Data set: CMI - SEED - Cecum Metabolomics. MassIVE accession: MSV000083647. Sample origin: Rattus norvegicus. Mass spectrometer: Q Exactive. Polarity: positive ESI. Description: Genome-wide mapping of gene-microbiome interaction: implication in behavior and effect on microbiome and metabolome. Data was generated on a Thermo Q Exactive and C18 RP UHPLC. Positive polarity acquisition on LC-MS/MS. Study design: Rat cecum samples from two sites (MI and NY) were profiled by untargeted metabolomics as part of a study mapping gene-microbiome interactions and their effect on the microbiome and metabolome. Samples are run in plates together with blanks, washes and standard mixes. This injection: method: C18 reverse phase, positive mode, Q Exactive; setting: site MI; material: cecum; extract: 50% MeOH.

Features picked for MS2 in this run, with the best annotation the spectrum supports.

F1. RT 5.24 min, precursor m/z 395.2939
81.0699 = 33 [C6H9+]
93.0701 = 5 [C7H9+]
95.0855 = 11 [C7H11+]
97.1011 = 11 [C7H13+]
109.1013 = 5 [C8H13+]
119.0854 = 5 [C9H11+]
131.0853 = 11 [C10H11+]
143.0854 = 5 [C11H11+]
145.1010 = 16 [C11H13+]
157.1011 = 100 [C12H13+]
159.1169 = 14 [C12H15+]
169.1021 = 5
171.1167 = 5 [C13H15+]
183.1163 = 6 [C14H15+]
185.1325 = 6 [C14H17+]
197.1327 = 11 [C15H17+ (C12H22O2 lost)]
211.1470 = 19 [C16H19+ (C11H20O2 lost)]
213.1653 = 5
225.1640 = 11 [C17H21+ (C10H18O2 lost)]
239.1784 = 9 [C18H23+ (C9H16O2 lost)]
253.1942 = 9 [C19H25+ (C8H14O2 lost)]
395.2932 = 74 [precursor]
Ion formula C27H39O2+; adduct and structure open. Estimated probability 0.99.

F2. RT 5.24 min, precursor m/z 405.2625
121.1006 = 8 [C9H13+]
133.1007 = 9 [C10H13+]
145.1017 = 11 [C11H13+]
149.0963 = 7 [C10H13O+]
152.8884 = 6
159.1165 = 9 [C12H15+]
163.1121 = 11 [C11H15O+]
173.0949 = 9
177.1278 = 10 [C12H17O+]
187.9572 = 7
279.9162 = 7
405.2634 = 100 [precursor]
Ion formula C24H37O5+; adduct and structure open. Estimated probability 0.92.
Structure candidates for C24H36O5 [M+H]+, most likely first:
- COC(=O)C1(C)CCCC2(C)C1CCC13OCC(CC21)C(=C(C)C)C3OC(C)=O (0.11)
- CC12CCC3(CC1CC(C=O)C1C2CCC2(C)C1CCC21OCCO1)OCCO3 (0.04)
- CCOC1=CC2=CCC3C(C(O)CC4(C)C3CCC4(O)CCC(=O)O)C2(C)CC1 (0.04)
- not listed (0.81)

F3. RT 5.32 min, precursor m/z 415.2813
81.0697 = 3 [C6H9+]
95.0852 = 2 [C7H11+]
97.1011 = 2 [C7H13+]
107.0854 = 4 [C8H11+]
119.0854 = 35 [C9H11+]
121.1007 = 2 [C9H13+]
133.1010 = 2 [C10H13+]
135.1164 = 2 [C10H15+]
147.1167 = 4 [C11H15+]
163.1486 = 2 [C12H19+]
303.2324 = 3 [C20H31O2+ (C4H9NaO2 lost)]
320.2545 = 2
375.2493 = 8 [C21H36NaO4+ (C3H4 lost)]
397.2717 = 9 [C24H38NaO3+ (H2O lost)]
415.2800 = 100 [precursor]
Likely formula C24H40O4 ([M+Na]+, ion C24H40NaO4+). Estimated probability 0.94.
Structure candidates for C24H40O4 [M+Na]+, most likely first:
- 3-keto Petromyzonol, CC(CCCO)C1CCC2C3C(O)CC4CC(=O)CCC4(C)C3CC(O)C12C (0.06)
- Deoxycholic acid, CC(CCC(=O)O)C1CCC2C3CCC4CC(O)CCC4(C)C3CC(O)C12C (0.05)
- CC(CCC(=O)O)C1CCC2C3CCC4CC(O)CCC4(C)C3C(O)CC12C (0.03)
- not listed (0.86)
